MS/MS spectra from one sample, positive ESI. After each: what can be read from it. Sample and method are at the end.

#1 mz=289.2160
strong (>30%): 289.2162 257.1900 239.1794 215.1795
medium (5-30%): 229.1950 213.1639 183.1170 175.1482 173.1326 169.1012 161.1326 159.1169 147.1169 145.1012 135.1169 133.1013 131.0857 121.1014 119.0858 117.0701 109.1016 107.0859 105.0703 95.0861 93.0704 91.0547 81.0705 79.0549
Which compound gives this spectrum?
Assigned ions: 257.1900 C18H25O+, 239.1794 C18H23+, 229.1950 C17H25+, 215.1795 C16H23+, 133.1013 C10H13+, 119.0858 C9H11+. Composition C19H29O2+; not identified further. Retention 11.0 min.

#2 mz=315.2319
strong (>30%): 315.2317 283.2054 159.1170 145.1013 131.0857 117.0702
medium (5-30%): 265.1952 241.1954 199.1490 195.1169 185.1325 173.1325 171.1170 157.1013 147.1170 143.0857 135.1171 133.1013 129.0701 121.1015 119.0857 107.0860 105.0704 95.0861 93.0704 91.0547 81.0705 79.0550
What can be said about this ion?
Composition C21H31O2+; not identified further. Retention 11.2 min.

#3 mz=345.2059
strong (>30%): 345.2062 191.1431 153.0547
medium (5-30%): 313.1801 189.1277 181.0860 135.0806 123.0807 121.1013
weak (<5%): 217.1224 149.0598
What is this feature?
Fragment formulas: 191.1431 C13H19O+, 181.0860 C10H13O3+, 153.0547 C8H9O3+. Composition C21H29O4+; not identified further. Retention 11.0 min.

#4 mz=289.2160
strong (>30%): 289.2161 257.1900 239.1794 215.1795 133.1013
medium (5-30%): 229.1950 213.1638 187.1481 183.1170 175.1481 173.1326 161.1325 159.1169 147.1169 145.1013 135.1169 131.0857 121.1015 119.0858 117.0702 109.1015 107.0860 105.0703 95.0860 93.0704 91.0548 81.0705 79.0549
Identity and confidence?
Composition C19H29O2+; not identified further. Retention 11.1 min.

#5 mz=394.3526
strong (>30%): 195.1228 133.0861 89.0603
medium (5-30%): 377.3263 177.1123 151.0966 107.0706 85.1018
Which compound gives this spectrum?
Fragments: 377.3263 C21H45O5+, 195.1228 C8H19O5+, 151.0966 C6H15O4+, 107.0706 C4H11O3+, 85.1018 C6H13+. Ion C21H48NO5+, likely [M+NH4]+ of C21H44O5; structure open. Retention 11.1 min.
Candidates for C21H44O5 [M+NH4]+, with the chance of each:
2-[2-[2-(2-tridecoxyethoxy)ethoxy]ethoxy]ethanol, CCCCCCCCCCCCCOCCOCCOCCOCCO (0.13)
2-[2-[2-(2-tridecan-7-yloxyethoxy)ethoxy]ethoxy]ethanol, CCCCCCC(CCCCCC)OCCOCCOCCOCCO (0.06)
CCCCCCCCCCCC(C)OCCOCCOCCOCCO (in silico) (0.04)
something else (0.77)

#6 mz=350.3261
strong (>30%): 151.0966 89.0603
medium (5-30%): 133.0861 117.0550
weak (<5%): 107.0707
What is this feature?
Fragment formulas: 151.0966 C6H15O4+, 117.0550 C5H9O3+. Ion C19H44NO4+, likely [M+NH4]+ of C19H40O4; structure open. Likely class: Organooxygen compounds. Retention 11.0 min.
Candidates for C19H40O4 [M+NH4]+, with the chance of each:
2-[2-(2-tridecoxyethoxy)ethoxy]ethanol, CCCCCCCCCCCCCOCCOCCOCCO (0.48)
something else (0.52)

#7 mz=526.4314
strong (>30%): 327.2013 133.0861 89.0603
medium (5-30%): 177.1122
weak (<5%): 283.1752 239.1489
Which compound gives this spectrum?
Ion C27H60NO8+, likely [M+NH4]+ of C27H56O8; structure open. Likely class: Organooxygen compounds. Retention 11.0 min.
Candidates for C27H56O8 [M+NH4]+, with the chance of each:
CCCCCCCCCCCCCOCCOCCOCCOCCOCCOCCOCCO (0.19)
CCCCCCCCCCCC(C)OCCOCCOCCOCCOCCOCCOCCO (in silico) (0.10)
something else (0.71)

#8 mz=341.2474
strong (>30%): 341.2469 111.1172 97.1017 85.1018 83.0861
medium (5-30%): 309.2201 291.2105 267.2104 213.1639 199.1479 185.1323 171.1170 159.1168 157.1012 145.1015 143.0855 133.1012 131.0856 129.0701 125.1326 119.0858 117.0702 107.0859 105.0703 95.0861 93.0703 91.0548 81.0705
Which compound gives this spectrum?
Main product ions: 117.0702 C9H9+, 111.1172 C8H15+, 97.1017 C7H13+, 85.1018 C6H13+, 83.0861 C6H11+, 81.0705 C6H9+. Composition C23H33O2+; not identified further. Retention 11.2 min.

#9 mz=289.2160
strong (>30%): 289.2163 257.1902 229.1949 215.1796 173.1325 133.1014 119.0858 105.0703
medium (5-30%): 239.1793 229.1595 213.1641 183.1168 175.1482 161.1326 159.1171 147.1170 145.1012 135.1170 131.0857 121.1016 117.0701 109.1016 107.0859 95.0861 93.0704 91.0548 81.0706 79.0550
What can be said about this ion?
Composition C19H29O2+; not identified further. Retention 11.2 min.

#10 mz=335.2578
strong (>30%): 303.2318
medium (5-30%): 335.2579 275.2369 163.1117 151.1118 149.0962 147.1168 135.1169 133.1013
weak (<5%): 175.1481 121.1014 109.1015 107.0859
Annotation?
Main product ions: 303.2318 C20H31O2+, 275.2369 C19H31O+. Ion C21H35O3+, likely [M+H]+ of C21H34O3; structure open. Retention 11.0 min.

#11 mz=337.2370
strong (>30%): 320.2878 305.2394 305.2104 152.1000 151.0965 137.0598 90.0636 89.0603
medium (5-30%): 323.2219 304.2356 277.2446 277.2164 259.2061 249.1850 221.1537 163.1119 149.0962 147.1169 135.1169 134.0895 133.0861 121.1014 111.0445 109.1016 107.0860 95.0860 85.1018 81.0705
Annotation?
Main product ions: 305.2104 C19H29O3+, 151.0965 C6H15O4+, 137.0598 C8H9O2+. Ion C20H33O4+, likely [M+H]+ of C20H32O4; structure open. Retention 10.9 min.

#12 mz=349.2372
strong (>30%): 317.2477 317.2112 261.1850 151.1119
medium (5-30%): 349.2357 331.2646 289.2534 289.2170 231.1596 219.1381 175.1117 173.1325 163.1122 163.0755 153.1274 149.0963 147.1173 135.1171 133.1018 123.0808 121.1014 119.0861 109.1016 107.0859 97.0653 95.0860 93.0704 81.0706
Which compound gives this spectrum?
Composition C21H33O4+; not identified further. Retention 11.2 min.

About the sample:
Study organism: Lingulodinium
Acquired on: Q Exactive
Study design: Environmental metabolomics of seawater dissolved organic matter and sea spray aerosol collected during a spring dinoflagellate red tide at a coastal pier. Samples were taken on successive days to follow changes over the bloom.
Method: positive mode
Material: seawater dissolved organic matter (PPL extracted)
Setting: coastal pier, red tide bloom
Data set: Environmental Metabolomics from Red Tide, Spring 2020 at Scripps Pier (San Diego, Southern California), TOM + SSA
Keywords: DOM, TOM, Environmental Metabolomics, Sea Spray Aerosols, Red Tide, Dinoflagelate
